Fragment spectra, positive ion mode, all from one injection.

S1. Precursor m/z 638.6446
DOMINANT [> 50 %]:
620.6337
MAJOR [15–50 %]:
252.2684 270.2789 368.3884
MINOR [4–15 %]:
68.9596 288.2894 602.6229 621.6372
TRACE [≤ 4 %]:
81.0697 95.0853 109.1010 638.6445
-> Likely formula C41H83NO3 ([M+H]+, ion C41H84NO3+). Likely class: Sphingolipids. Estimated probability 1.00. Observed at 19.1 min. Energy setting: 30.
Peaks: 638.6445 C41H84NO3+ (precursor) | 620.6337 C41H82NO2+ loss of H2O | 602.6229 C41H80NO+ loss of 2 H2O | 368.3884 C24H50NO+ | 288.2894 C17H38NO2+ | 270.2789 C17H36NO+ | 252.2684 C17H34N+

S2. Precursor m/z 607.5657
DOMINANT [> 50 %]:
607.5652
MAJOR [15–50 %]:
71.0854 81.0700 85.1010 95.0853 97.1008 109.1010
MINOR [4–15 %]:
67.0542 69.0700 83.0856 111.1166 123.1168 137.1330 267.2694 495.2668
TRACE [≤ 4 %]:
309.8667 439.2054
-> Ion formula C39H75O4+; adduct and structure open. Likely class: Glycerolipids. Estimated probability 1.00. Observed at 19.1 min. Energy setting: 30.
Peaks: 607.5652 C39H75O4+ (precursor) | 137.1330 C10H17+ | 123.1168 C9H15+ | 111.1166 C8H15+ | 109.1010 C8H13+ | 97.1008 C7H13+ | 95.0853 C7H11+ | 85.1010 C6H13+ | 83.0856 C6H11+ | 81.0700 C6H9+ | 71.0854 C5H11+ | 69.0700 C5H9+ | 67.0542 C5H7+

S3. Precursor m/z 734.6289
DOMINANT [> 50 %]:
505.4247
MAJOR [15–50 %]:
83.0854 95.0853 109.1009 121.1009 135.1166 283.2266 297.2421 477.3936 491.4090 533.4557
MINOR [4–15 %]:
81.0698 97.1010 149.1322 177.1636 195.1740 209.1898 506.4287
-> [M+NH4]+ of TG 42:3, C45H80O6 (rule-based lipid annotation). Observed at 19.1 min. Energy setting: 30.
Peaks: 533.4557 C34H61O4+ | 505.4247 C32H57O4+ | 491.4090 C31H55O4+ | 477.3936 C30H53O4+ | 297.2421 C18H33O3+ | 283.2266 C17H31O3+ | 209.1898 C14H25O+ | 195.1740 C13H23O+ | 177.1636 C13H21+ | 149.1322 C11H17+ | 135.1166 C10H15+ | 121.1009 C9H13+ | 109.1009 C8H13+ | 97.1010 C7H13+ | 95.0853 C7H11+ | 83.0854 C6H11+ | 81.0698 C6H9+

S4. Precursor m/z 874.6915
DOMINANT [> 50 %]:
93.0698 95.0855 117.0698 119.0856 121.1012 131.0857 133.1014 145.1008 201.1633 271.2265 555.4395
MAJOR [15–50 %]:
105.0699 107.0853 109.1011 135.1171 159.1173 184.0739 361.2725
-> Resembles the [M+NH4]+ spectrum of TG 56:10 (m/z 916.7389); the precursor differs by -C3H6. Formula C56H88O6, [M+NH4]+. Probably C3H6 fewer (shorter chain); the site is not known. The scaffold is a hypothesis. Observed at 19.1 min. Energy setting: 30.
Peaks: 555.4395 C36H59O4+ | 271.2265 C16H31O3+ | 201.1633 C15H21+ | 159.1173 C12H15+ | 145.1008 C11H13+ | 135.1171 C10H15+ | 133.1014 C10H13+ | 131.0857 C10H11+ | 121.1012 C9H13+ | 119.0856 C9H11+ | 117.0698 C9H9+ | 109.1011 C8H13+ | 107.0853 C8H11+ | 105.0699 C8H9+ | 95.0855 C7H11+ | 93.0698 C7H9+

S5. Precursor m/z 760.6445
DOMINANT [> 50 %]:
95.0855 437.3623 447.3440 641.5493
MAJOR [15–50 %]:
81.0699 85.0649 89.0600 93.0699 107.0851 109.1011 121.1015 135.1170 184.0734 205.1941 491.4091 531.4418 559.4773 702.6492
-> Likely formula C47H82O6 ([M+NH4]+, ion C47H86NO6+). Likely class: Glycerolipids. Estimated probability 0.94. Observed at 19.2 min. Energy setting: 30.
Peaks: 702.6492 C46H86O4+• | 641.5493 C42H73O4+ | 491.4091 C31H55O4+ | 437.3623 C27H49O4+ | 205.1941 C15H25+ | 184.0734 C9H12O4+• | 135.1170 C10H15+ | 121.1015 C9H13+ | 109.1011 C8H13+ | 107.0851 C8H11+ | 95.0855 C7H11+ | 93.0699 C7H9+ | 85.0649 C5H9O+ | 81.0699 C6H9+

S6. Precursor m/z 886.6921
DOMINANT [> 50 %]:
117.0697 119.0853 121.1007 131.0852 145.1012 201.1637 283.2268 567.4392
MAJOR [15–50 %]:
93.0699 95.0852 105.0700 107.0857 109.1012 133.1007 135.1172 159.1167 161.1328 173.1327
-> Lipid: TG 54:11 (C57H88O6, [M+NH4]+). Sum composition; the individual chains are not resolved. Observed at 18.9 min. Energy setting: 30.
Peaks: 567.4392 C37H59O4+ | 283.2268 C17H31O3+ | 201.1637 C15H21+ | 173.1327 C13H17+ | 161.1328 C12H17+ | 159.1167 C12H15+ | 145.1012 C11H13+ | 135.1172 C10H15+ | 133.1007 C10H13+ | 131.0852 C10H11+ | 121.1007 C9H13+ | 119.0853 C9H11+ | 117.0697 C9H9+ | 109.1012 C8H13+ | 107.0857 C8H11+ | 105.0700 C8H9+ | 95.0852 C7H11+ | 93.0699 C7H9+

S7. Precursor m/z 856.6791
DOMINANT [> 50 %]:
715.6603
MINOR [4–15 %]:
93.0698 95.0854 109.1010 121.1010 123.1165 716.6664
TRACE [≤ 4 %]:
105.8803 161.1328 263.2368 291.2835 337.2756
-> phosphatidylethanolamine; PE 44:2; C49H94NO8P; [M+H]+. Observed at 19.2 min. Energy setting: 30.
Peaks: 715.6603 C47H87O4+ | 123.1165 C9H15+ | 121.1010 C9H13+ | 109.1010 C8H13+ | 95.0854 C7H11+ | 93.0698 C7H9+

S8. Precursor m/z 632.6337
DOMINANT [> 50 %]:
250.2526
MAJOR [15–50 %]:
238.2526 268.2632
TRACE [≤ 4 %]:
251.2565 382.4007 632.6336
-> Ion formula C42H82NO2+; adduct and structure open. Likely class: Sphingolipids. Estimated probability 1.00. Observed at 19.2 min. Energy setting: 30.
Peaks: 632.6336 C42H82NO2+ (precursor) | 268.2632 C17H34NO+ | 250.2526 C17H32N+ | 238.2526 C16H32N+

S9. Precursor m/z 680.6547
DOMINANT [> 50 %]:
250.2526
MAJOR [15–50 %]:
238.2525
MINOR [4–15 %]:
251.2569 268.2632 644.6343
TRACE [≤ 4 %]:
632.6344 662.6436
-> Ion formula C43H86NO4+; adduct and structure open. Likely class: Sphingolipids. Estimated probability 1.00. Observed at 19.0 min. Energy setting: 30.
Peaks: 644.6343 C43H82NO2+ loss of 2 H2O | 268.2632 C17H34NO+ | 250.2526 C17H32N+ | 238.2525 C16H32N+

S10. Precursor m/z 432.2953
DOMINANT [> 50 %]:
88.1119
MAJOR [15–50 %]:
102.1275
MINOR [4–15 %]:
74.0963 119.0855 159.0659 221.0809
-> Tentative composition C22H42NO7+. Estimated probability 0.72. Observed at 19.1 min. Energy setting: 30.
Peaks: 221.0809 C12H13O4+ | 159.0659 C7H11O4+ | 119.0855 C9H11+ | 102.1275 C6H16N+ | 88.1119 C5H14N+ | 74.0963 C4H12N+

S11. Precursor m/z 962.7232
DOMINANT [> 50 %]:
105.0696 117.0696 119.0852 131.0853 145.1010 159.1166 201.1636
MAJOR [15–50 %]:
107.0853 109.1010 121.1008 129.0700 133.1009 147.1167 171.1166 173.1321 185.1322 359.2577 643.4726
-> Lipid TG 60:15 (C63H92O6, [M+NH4]+), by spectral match. Observed at 19.0 min. Energy setting: 30.
Peaks: 643.4726 C43H63O4+ | 359.2577 C23H35O3+ | 201.1636 C15H21+ | 185.1322 C14H17+ | 173.1321 C13H17+ | 171.1166 C13H15+ | 159.1166 C12H15+ | 147.1167 C11H15+ | 145.1010 C11H13+ | 133.1009 C10H13+ | 131.0853 C10H11+ | 129.0700 C10H9+ | 121.1008 C9H13+ | 119.0852 C9H11+ | 117.0696 C9H9+ | 109.1010 C8H13+ | 107.0853 C8H11+ | 105.0696 C8H9+

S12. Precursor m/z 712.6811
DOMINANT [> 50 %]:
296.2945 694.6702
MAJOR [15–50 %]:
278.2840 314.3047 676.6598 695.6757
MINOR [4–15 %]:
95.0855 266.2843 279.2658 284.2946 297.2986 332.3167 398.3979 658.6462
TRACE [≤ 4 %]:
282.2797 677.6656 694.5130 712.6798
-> Likely formula C44H89NO5 ([M+H]+, ion C44H90NO5+). Likely class: Sphingolipids. Estimated probability 0.99. Observed at 19.2 min. Energy setting: 30.
Peaks: 712.6798 C44H90NO5+ (precursor) | 694.6702 C44H88NO4+ loss of H2O | 676.6598 C44H86NO3+ loss of 2 H2O | 398.3979 C25H52NO2+ | 314.3047 C19H40NO2+ | 296.2945 C19H38NO+ | 284.2946 C18H38NO+ | 278.2840 C19H36N+ | 266.2843 C18H36N+ | 95.0855 C7H11+

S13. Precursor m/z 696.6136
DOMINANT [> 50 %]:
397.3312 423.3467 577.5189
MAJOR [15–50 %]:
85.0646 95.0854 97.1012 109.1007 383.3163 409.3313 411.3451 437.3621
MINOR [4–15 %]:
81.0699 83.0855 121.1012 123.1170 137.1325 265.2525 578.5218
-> Tentative composition C42H82NO6+. Observed at 19.1 min. Energy setting: 30.
Peaks: 577.5189 C37H69O4+ | 437.3621 C27H49O4+ | 423.3467 C26H47O4+ | 411.3451 C25H47O4+ | 409.3313 C25H45O4+ | 397.3312 C24H45O4+ | 265.2525 C18H33O+ | 137.1325 C10H17+ | 123.1170 C9H15+ | 121.1012 C9H13+ | 109.1007 C8H13+ | 97.1012 C7H13+ | 95.0854 C7H11+ | 85.0646 C5H9O+ | 83.0855 C6H11+ | 81.0699 C6H9+

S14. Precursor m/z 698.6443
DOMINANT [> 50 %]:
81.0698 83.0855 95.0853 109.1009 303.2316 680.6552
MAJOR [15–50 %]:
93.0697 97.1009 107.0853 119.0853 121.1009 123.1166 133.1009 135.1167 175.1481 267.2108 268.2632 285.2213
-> The ion is best explained as C46H84NO3+. Observed at 18.9 min. Energy setting: 30.
Peaks: 303.2316 C20H31O2+ | 285.2213 C20H29O+ | 268.2632 C17H34NO+ | 267.2108 C20H27+ | 175.1481 C13H19+ | 135.1167 C10H15+ | 133.1009 C10H13+ | 123.1166 C9H15+ | 121.1009 C9H13+ | 119.0853 C9H11+ | 109.1009 C8H13+ | 107.0853 C8H11+ | 97.1009 C7H13+ | 95.0853 C7H11+ | 93.0697 C7H9+ | 83.0855 C6H11+ | 81.0698 C6H9+

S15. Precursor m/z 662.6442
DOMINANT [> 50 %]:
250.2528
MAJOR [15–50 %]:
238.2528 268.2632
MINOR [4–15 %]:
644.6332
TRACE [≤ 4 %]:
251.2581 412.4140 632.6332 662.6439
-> Likely formula C43H83NO3 ([M+H]+, ion C43H84NO3+). Likely class: Sphingolipids. Estimated probability 0.99. Observed at 19.1 min. Energy setting: 30.
Peaks: 662.6439 C43H84NO3+ (precursor) | 644.6332 C43H82NO2+ loss of H2O | 268.2632 C17H34NO+ | 250.2528 C17H32N+ | 238.2528 C16H32N+

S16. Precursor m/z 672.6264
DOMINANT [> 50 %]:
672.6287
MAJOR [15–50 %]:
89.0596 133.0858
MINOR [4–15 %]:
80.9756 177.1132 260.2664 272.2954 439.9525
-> [M+Na]+ of Cer 42:1;O2, C42H83NO3. This ion alone may not settle the call. Estimated probability 0.90. Observed at 19.2 min. Energy setting: 30.

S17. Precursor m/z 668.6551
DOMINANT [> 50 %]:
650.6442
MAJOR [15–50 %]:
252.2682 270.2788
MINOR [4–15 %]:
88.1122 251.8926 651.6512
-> Likely formula C42H85NO4 ([M+H]+, ion C42H86NO4+). Likely class: Sphingolipids. Estimated probability 0.99. Observed at 19.1 min. Energy setting: 30.
Peaks: 650.6442 C42H84NO3+ loss of H2O | 270.2788 C17H36NO+ | 252.2682 C17H34N+ | 88.1122 C5H14N+

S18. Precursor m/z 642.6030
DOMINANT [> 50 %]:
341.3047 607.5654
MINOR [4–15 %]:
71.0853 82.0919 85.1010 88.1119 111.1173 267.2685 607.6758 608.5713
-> Ion formula C39H80NO5+; adduct and structure open. Likely class: Glycerolipids. Estimated probability 1.00. Observed at 19.1 min. Energy setting: 30.
Peaks: 607.5654 C39H75O4+ loss of H2O + NH3 | 341.3047 C21H41O3+ | 267.2685 C18H35O+ | 111.1173 C8H15+ | 85.1010 C6H13+ | 71.0853 C5H11+

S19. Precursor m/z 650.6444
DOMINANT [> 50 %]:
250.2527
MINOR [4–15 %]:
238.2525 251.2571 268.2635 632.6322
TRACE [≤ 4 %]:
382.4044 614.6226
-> Ion formula C42H84NO3+; adduct and structure open. Likely class: Sphingolipids. Estimated probability 1.00. May be an in-source fragment of S17. Observed at 19.1 min. Energy setting: 30.
Peaks: 632.6322 C42H82NO2+ loss of H2O | 268.2635 C17H34NO+ | 250.2527 C17H32N+ | 238.2525 C16H32N+

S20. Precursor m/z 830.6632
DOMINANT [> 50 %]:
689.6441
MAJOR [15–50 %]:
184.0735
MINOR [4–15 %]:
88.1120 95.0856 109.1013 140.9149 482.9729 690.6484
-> Ion formula C47H93NO8P+; adduct and structure open. Likely class: Glycerophospholipids. Estimated probability 0.99. Observed at 19.0 min. Energy setting: 30.
Peaks: 689.6441 C45H85O4+ | 184.0735 C5H15NO4P+ | 109.1013 C8H13+ | 95.0856 C7H11+ | 88.1120 C5H14N+

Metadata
Acquired on: Thermo Orbitrap ID-X Tribrid
Run type: pooled QC
Method: positive mode lipidomics, C18
Sample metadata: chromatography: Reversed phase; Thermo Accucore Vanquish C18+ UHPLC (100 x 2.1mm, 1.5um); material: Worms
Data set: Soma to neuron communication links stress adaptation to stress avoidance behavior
